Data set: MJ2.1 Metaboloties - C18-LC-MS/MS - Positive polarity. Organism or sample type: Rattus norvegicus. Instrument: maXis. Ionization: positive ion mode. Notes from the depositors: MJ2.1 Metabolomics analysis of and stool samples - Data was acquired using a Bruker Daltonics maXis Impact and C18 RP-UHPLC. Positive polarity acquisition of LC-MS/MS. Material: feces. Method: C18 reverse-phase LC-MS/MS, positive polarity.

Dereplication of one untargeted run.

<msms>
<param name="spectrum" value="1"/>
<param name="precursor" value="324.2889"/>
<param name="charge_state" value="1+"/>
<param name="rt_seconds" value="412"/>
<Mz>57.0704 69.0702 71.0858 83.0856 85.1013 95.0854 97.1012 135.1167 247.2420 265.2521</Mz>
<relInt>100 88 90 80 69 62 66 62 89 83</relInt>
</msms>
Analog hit: FA 18:1 amide | [M+H]+ | delta +42.0106 | +C2H2O. (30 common, 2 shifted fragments) Likely C20H37NO2, observed as [M+H]+. Probably an acetyl group added; the site is not known. The scaffold is a hypothesis.
Peak formulas, by exact mass: 57.0704 = C4H9+; 69.0702 = C5H9+; 71.0858 = C5H11+; 83.0856 = C6H11+; 85.1013 = C6H13+; 95.0854 = C7H11+; 97.1012 = C7H13+; 135.1167 = C10H15+; 247.2420 = C18H31+ (C2H7NO2 lost); 265.2521 = C18H33O+ (C2H5NO lost)

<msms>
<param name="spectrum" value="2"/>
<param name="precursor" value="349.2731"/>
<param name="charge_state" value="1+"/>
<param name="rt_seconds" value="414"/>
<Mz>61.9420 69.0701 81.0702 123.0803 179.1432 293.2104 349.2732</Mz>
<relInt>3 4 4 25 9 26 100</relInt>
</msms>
The ion is C22H37O3+. Estimated probability 0.99.
Peak formulas, by exact mass: 69.0701 = C5H9+; 81.0702 = C6H9+; 123.0803 = C8H11O+; 179.1432 = C12H19O+; 293.2104 = C18H29O3+ (C4H8 lost); 349.2732 = precursor

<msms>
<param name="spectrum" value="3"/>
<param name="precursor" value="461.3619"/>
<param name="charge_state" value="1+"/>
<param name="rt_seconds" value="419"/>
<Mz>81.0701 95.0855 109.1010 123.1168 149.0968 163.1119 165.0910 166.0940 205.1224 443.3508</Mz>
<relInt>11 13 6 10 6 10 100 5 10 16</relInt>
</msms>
The ion is C29H49O4+. Class: Prenol lipids. Estimated probability 1.00.
Peak formulas, by exact mass: 81.0701 = C6H9+; 95.0855 = C7H11+; 109.1010 = C8H13+; 123.1168 = C9H15+; 149.0968 = C10H13O+; 163.1119 = C11H15O+; 165.0910 = C10H13O2+; 205.1224 = C13H17O2+; 443.3508 = C29H47O3+ (H2O lost)

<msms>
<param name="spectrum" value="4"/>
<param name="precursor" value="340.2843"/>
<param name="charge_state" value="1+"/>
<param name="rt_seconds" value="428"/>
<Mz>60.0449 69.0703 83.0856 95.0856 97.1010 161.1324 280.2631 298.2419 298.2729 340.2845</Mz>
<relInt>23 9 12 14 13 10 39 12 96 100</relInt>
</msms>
The ion is C20H38NO3+. Estimated probability 1.00.
Peak formulas, by exact mass: 60.0449 = C2H6NO+; 69.0703 = C5H9+; 83.0856 = C6H11+; 95.0856 = C7H11+; 97.1010 = C7H13+; 161.1324 = C12H17+; 280.2631 = C18H34NO+ (C2H4O2 lost); 298.2729 = C18H36NO2+ (C2H2O lost); 340.2845 = precursor

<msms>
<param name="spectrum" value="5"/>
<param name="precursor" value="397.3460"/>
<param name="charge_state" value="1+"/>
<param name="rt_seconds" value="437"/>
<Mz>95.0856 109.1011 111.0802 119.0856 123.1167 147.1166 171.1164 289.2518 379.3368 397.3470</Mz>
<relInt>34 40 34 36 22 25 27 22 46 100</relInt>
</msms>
The ion is C28H45O+. Class: Steroids and steroid derivatives. Estimated probability 1.00.
Peak formulas, by exact mass: 95.0856 = C7H11+; 109.1011 = C8H13+; 111.0802 = C7H11O+; 119.0856 = C9H11+; 123.1167 = C9H15+; 147.1166 = C11H15+; 171.1164 = C13H15+; 289.2518 = C20H33O+; 379.3368 = C28H43+ (H2O lost); 397.3470 = precursor

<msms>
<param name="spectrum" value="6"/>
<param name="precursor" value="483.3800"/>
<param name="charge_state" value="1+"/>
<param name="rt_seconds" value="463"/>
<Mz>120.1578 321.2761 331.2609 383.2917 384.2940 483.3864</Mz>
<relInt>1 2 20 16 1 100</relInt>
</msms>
No annotation.

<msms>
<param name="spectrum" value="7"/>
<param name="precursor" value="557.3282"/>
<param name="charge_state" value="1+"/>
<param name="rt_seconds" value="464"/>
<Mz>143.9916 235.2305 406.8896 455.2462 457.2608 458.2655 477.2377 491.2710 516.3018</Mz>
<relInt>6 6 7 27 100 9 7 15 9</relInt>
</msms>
Not annotated.

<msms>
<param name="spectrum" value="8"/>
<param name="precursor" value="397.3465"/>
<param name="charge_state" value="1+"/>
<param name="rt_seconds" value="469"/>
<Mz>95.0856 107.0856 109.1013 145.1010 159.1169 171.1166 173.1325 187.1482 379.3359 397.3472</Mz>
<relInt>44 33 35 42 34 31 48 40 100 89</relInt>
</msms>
The ion is C28H45O+. Class: Steroids and steroid derivatives. Estimated probability 1.00.
Peak formulas, by exact mass: 95.0856 = C7H11+; 107.0856 = C8H11+; 109.1013 = C8H13+; 145.1010 = C11H13+; 159.1169 = C12H15+; 171.1166 = C13H15+; 173.1325 = C13H17+; 187.1482 = C14H19+; 379.3359 = C28H43+ (H2O lost); 397.3472 = precursor

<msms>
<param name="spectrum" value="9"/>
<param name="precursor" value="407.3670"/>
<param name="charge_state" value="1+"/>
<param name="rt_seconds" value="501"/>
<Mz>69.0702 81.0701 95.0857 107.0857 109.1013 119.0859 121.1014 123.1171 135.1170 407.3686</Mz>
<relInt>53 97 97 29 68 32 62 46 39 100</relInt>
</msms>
The ion is C30H47+. Estimated probability 0.97.
Peak formulas, by exact mass: 69.0702 = C5H9+; 81.0701 = C6H9+; 95.0857 = C7H11+; 107.0857 = C8H11+; 109.1013 = C8H13+; 119.0859 = C9H11+; 121.1014 = C9H13+; 123.1171 = C9H15+; 135.1170 = C10H15+; 407.3686 = precursor
